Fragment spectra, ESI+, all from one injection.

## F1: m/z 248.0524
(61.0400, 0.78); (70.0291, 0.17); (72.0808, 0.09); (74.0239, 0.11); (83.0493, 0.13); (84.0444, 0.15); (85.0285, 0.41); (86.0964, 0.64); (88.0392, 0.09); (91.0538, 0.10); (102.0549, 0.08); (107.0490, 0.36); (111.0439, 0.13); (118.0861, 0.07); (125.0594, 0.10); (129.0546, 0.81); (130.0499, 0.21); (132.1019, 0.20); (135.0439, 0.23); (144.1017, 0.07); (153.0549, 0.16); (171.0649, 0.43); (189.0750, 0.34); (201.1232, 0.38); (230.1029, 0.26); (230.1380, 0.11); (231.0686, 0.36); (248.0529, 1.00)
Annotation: Ion C10H11NNaO5+, likely [M+Na]+ of C10H11NO5; structure open. This ion alone may not settle the call. Estimated probability 0.90. RT = 0.9 min.
Assigned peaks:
- m/z 70.0291 C3H4NO+
- m/z 74.0239 C2H4NO2+
- m/z 83.0493 C5H7O+
- m/z 84.0444 C4H6NO+
- m/z 85.0285 C4H5O2+
- m/z 88.0392 C3H6NO2+
- m/z 91.0538 C7H7+
- m/z 102.0549 C4H8NO2+
- m/z 107.0490 C7H7O+
- m/z 111.0439 C6H7O2+
- m/z 125.0594 C7H9O2+
- m/z 129.0546 C6H9O3+
- m/z 130.0499 C5H8NO3+
- m/z 135.0439 C8H7O2+
- m/z 153.0549 C8H9O3+ (C2H2NNaO2 lost)
- m/z 171.0649 C8H11O4+ (C2NNaO lost)
- m/z 248.0529 C10H11NNaO5+ precursor

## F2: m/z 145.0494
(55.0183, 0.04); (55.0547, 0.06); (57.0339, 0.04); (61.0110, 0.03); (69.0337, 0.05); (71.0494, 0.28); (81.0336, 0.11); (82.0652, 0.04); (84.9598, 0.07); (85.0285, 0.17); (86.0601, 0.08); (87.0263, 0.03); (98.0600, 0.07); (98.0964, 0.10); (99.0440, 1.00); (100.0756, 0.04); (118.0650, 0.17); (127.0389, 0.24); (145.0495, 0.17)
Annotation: Composition C6H9O4+; not identified further. Estimated probability 1.00. RT = 0.8 min.
Assigned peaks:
- m/z 55.0547 C4H7+ (C2H2O4 lost)
- m/z 57.0339 C3H5O+ (C3H4O3 lost)
- m/z 69.0337 C4H5O+ (C2H4O3 lost)
- m/z 71.0494 C4H7O+ (C2H2O3 lost)
- m/z 81.0336 C5H5O+ (CH2O2 + H2O lost)
- m/z 85.0285 C4H5O2+ (C2H4O2 lost)
- m/z 99.0440 C5H7O2+ (CH2O2 lost)
- m/z 127.0389 C6H7O3+ (H2O lost)
- m/z 145.0495 C6H9O4+ precursor

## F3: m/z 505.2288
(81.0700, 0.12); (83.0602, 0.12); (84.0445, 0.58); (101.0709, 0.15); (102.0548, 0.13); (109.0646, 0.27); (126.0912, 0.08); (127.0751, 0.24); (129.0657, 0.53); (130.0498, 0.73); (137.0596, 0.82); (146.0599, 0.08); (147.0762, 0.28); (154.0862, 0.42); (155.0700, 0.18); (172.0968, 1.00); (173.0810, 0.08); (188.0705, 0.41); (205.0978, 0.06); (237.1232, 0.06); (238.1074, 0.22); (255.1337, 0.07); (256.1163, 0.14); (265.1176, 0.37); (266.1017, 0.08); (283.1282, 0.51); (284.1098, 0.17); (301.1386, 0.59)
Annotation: Ion C24H33N4O8+, likely [M+H]+ of C24H32N4O8; structure open. Likely class: Carboxylic acids and derivatives. Estimated probability 0.96. RT = 0.9 min.
Assigned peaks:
- m/z 81.0700 C6H9+
- m/z 83.0602 C4H7N2+
- m/z 84.0445 C4H6NO+
- m/z 101.0709 C4H9N2O+
- m/z 102.0548 C4H8NO2+
- m/z 109.0646 C7H9O+
- m/z 126.0912 C7H12NO+
- m/z 127.0751 C7H11O2+
- m/z 129.0657 C5H9N2O2+
- m/z 130.0498 C5H8NO3+
- m/z 137.0596 C8H9O2+
- m/z 146.0599 C9H8NO+
- m/z 147.0762 C5H11N2O3+
- m/z 154.0862 C8H12NO2+
- m/z 155.0700 C8H11O3+
- m/z 172.0968 C8H14NO3+
- m/z 173.0810 C8H13O4+
- m/z 188.0705 C11H10NO2+
- m/z 205.0978 C11H13N2O2+
- m/z 237.1232 C12H17N2O3+
- m/z 238.1074 C12H16NO4+
- m/z 255.1337 C12H19N2O4+
- m/z 265.1176 C13H17N2O4+
- m/z 266.1017 C13H16NO5+
- m/z 283.1282 C13H19N2O5+
- m/z 284.1098 C8H18N3O8+
- m/z 301.1386 C13H21N2O6+

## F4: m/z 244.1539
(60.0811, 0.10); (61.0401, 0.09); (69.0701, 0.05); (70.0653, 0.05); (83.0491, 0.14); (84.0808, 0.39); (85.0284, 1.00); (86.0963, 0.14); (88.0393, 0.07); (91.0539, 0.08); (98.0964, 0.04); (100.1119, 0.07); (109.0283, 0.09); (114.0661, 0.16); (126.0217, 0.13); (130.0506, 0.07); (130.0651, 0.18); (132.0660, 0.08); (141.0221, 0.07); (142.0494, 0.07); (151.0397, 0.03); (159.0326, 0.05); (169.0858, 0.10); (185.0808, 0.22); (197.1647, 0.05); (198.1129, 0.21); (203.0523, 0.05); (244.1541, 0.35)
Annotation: acylcarnitine; CAR 5:1; C12H21NO4; [M+H]+. Double-bond position and branching are not determined. RT = 0.9 min.
Assigned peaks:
- m/z 60.0811 C3H10N+
- m/z 69.0701 C5H9+
- m/z 70.0653 C4H8N+
- m/z 83.0491 C5H7O+
- m/z 84.0808 C5H10N+
- m/z 85.0284 C4H5O2+
- m/z 86.0963 C5H12N+
- m/z 88.0393 C3H6NO2+
- m/z 91.0539 C7H7+
- m/z 100.1119 C6H14N+
- m/z 109.0283 C6H5O2+
- m/z 130.0506 C5H8NO3+
- m/z 130.0651 C9H8N+
- m/z 132.0660 C5H10NO3+
- m/z 142.0494 C6H8NO3+
- m/z 169.0858 C9H13O3+ (C3H9NO lost)
- m/z 185.0808 C9H13O4+ (C3H9N lost)
- m/z 198.1129 C10H16NO3+ (C2H6O lost)
- m/z 244.1541 C12H22NO4+ precursor

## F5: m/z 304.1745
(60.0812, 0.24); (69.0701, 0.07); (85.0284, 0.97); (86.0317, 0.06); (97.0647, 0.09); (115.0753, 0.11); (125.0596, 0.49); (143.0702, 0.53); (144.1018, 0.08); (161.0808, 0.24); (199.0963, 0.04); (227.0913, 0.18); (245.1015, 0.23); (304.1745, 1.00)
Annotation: acylcarnitine; CAR 7:1;O2; C14H25NO6; [M+H]+. The places of the oxygens and of any double bond are not determined. RT = 0.9 min.
Assigned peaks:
- m/z 60.0812 C3H10N+
- m/z 69.0701 C5H9+
- m/z 85.0284 C4H5O2+
- m/z 97.0647 C6H9O+
- m/z 115.0753 C6H11O2+
- m/z 125.0596 C7H9O2+
- m/z 143.0702 C7H11O3+
- m/z 144.1018 C7H14NO2+
- m/z 161.0808 C7H13O4+
- m/z 199.0963 C10H15O4+
- m/z 227.0913 C11H15O5+ (C3H11NO lost)
- m/z 245.1015 C11H17O6+ (C3H9N lost)
- m/z 304.1745 C14H26NO6+ precursor

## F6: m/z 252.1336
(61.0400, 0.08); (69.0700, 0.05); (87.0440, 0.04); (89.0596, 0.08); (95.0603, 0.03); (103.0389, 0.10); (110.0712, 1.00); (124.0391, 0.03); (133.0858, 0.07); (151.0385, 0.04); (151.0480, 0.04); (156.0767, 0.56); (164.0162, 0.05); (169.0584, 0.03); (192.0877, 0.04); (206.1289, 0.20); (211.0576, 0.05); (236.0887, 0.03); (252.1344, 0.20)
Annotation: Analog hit: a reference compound | CCCCC(=O)NC(Cc1c[nH]cn1)C(=O)O | [M+H]+ | delta +12.0000 | +C. So [M+H]+ of C12H17N3O3. The link is tentative. RT = 0.8 min.
Assigned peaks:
- m/z 69.0700 C5H9+
- m/z 95.0603 C5H7N2+
- m/z 110.0712 C5H8N3+
- m/z 156.0767 C6H10N3O2+ (C6H8O lost)
- m/z 206.1289 C11H16N3O+ (CH2O2 lost)
- m/z 252.1344 C12H18N3O3+ precursor

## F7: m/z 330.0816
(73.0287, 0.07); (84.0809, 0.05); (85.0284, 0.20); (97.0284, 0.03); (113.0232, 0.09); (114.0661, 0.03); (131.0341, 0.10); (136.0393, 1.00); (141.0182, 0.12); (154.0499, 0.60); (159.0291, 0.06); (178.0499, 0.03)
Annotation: Composition C13H16NO9+; not identified further. Likely class: Organooxygen compounds. Estimated probability 0.97. RT = 0.8 min.
Assigned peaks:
- m/z 73.0287 C3H5O2+
- m/z 84.0809 C5H10N+
- m/z 85.0284 C4H5O2+
- m/z 113.0232 C5H5O3+
- m/z 131.0341 C5H7O4+
- m/z 136.0393 C7H6NO2+
- m/z 141.0182 C6H5O4+
- m/z 154.0499 C7H8NO3+
- m/z 159.0291 C6H7O5+

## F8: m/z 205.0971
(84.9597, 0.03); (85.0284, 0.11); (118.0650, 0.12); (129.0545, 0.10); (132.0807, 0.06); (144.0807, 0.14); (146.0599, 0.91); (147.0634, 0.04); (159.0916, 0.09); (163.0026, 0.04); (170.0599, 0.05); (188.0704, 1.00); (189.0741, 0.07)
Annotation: Tryptophan, C11H12N2O2, [M+H]+, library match (level 2). SMILES NC(Cc1c[nH]c2ccccc12)C(=O)O Ambiguous: O=C(O)CNCc1c[nH]c2ccccc12 fits too. (Indoles and derivatives). RT = 0.8 min.
Assigned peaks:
- m/z 118.0650 C8H8N+ (C3H5NO2 lost)
- m/z 132.0807 C9H10N+ (C2H3NO2 lost)
- m/z 144.0807 C10H10N+ (CH3NO2 lost)
- m/z 146.0599 C9H8NO+ (C2H5NO lost)
- m/z 159.0916 C10H11N2+ (CH2O2 lost)
- m/z 170.0599 C11H8NO+ (H2O + NH3 lost)
- m/z 188.0704 C11H10NO2+ (NH3 lost)

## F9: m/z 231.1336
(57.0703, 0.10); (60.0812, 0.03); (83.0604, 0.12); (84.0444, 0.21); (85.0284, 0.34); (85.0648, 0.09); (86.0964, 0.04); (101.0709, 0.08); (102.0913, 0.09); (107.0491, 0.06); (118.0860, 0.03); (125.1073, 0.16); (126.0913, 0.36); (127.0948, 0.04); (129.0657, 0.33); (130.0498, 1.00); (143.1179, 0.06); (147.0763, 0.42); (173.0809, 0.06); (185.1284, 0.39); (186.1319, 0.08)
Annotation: Composition C10H19N2O4+; not identified further. Likely class: Carboxylic acids and derivatives. Estimated probability 1.00. RT = 0.8 min.
Assigned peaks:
- m/z 57.0703 C4H9+
- m/z 83.0604 C4H7N2+
- m/z 84.0444 C4H6NO+
- m/z 85.0284 C4H5O2+
- m/z 85.0648 C5H9O+
- m/z 101.0709 C4H9N2O+
- m/z 102.0913 C5H12NO+
- m/z 107.0491 C7H7O+
- m/z 125.1073 C7H13N2+
- m/z 126.0913 C7H12NO+
- m/z 129.0657 C5H9N2O2+
- m/z 130.0498 C5H8NO3+
- m/z 143.1179 C7H15N2O+ (C3H4O3 lost)
- m/z 147.0763 C5H11N2O3+ (C5H8O lost)
- m/z 173.0809 C8H13O4+ (C2H6N2 lost)
- m/z 185.1284 C9H17N2O2+ (CH2O2 lost)

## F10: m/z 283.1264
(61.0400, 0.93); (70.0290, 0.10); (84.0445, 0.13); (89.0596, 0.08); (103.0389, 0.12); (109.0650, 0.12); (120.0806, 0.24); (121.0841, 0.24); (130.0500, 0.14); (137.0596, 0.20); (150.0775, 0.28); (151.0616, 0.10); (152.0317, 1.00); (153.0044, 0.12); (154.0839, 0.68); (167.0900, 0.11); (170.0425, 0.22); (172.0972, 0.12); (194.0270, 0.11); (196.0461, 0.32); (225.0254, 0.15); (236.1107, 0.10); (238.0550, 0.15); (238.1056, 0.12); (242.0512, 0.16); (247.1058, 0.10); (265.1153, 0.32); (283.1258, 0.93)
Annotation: Ion C11H20N2NaO5+, likely [M+Na]+ of C11H20N2O5; structure open. Likely class: Carboxylic acids and derivatives. Estimated probability 0.98. RT = 0.9 min.
Assigned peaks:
- m/z 70.0290 C3H4NO+
- m/z 84.0445 C4H6NO+
- m/z 89.0596 C4H9O2+
- m/z 103.0389 C4H7O3+
- m/z 109.0650 C7H9O+
- m/z 120.0806 C8H10N+
- m/z 130.0500 C5H8NO3+
- m/z 137.0596 C8H9O2+
- m/z 152.0317 C5H7NNaO3+
- m/z 154.0839 C6H13NNaO2+
- m/z 170.0425 C5H9NNaO4+
- m/z 172.0972 C8H14NO3+
- m/z 238.1056 C10H17NNaO4+ (CH3NO lost)
- m/z 265.1153 C11H18N2NaO4+ (H2O lost)
- m/z 283.1258 C11H20N2NaO5+ precursor

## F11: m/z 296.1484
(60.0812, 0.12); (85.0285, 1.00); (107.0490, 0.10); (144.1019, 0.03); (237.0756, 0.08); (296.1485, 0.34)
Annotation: Composition C15H22NO5+; not identified further. Likely class: Fatty Acyls. Estimated probability 1.00. RT = 0.8 min.
Assigned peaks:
- m/z 60.0812 C3H10N+
- m/z 85.0285 C4H5O2+
- m/z 107.0490 C7H7O+
- m/z 237.0756 C12H13O5+ (C3H9N lost)
- m/z 296.1485 C15H22NO5+ precursor
Possible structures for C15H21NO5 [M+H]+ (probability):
- 4-hydroxyphenylacetoylcarnitine, C[N+](C)(C)CC(CC(=O)[O-])OC(=O)Cc1ccc(O)cc1, p=0.28
- C[N+](C)(C)CC(CC(=O)[O-])OC(=O)Cc1cccc(O)c1 (in silico), p=0.03
- other, p=0.69

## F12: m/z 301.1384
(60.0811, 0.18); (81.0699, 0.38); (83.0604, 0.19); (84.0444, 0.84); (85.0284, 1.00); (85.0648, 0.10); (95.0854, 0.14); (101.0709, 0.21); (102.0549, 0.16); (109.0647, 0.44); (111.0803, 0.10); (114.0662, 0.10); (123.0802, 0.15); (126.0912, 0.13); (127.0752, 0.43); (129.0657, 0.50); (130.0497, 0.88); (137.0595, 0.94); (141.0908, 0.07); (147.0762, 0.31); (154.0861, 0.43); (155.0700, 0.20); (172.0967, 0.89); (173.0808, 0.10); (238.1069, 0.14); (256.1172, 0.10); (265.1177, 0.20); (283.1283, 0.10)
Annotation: Composition C13H21N2O6+; not identified further. Likely class: Carboxylic acids and derivatives. Estimated probability 1.00. RT = 0.9 min.
Assigned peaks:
- m/z 60.0811 C3H10N+
- m/z 81.0699 C6H9+
- m/z 83.0604 C4H7N2+
- m/z 84.0444 C4H6NO+
- m/z 85.0284 C4H5O2+
- m/z 85.0648 C5H9O+
- m/z 95.0854 C7H11+
- m/z 101.0709 C4H9N2O+
- m/z 102.0549 C4H8NO2+
- m/z 109.0647 C7H9O+
- m/z 111.0803 C7H11O+
- m/z 123.0802 C8H11O+
- m/z 126.0912 C7H12NO+
- m/z 127.0752 C7H11O2+
- m/z 129.0657 C5H9N2O2+
- m/z 130.0497 C5H8NO3+
- m/z 137.0595 C8H9O2+
- m/z 141.0908 C8H13O2+
- m/z 147.0762 C5H11N2O3+
- m/z 154.0861 C8H12NO2+
- m/z 155.0700 C8H11O3+
- m/z 172.0967 C8H14NO3+
- m/z 173.0808 C8H13O4+
- m/z 238.1069 C12H16NO4+ (CH5NO2 lost)
- m/z 256.1172 C12H18NO5+ (CH3NO lost)
- m/z 265.1177 C13H17N2O4+ (2 H2O lost)
- m/z 283.1283 C13H19N2O5+ (H2O lost)

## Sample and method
Organism or sample type: Homo sapiens
Instrument: Q Exactive
Preparation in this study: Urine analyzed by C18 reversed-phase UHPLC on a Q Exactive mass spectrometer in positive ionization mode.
Run details: material: urine; method: C18 RP-UHPLC positive mode, Q Exactive; clinical group: type 1 diabetes
Project: SEED Grants - - Urine
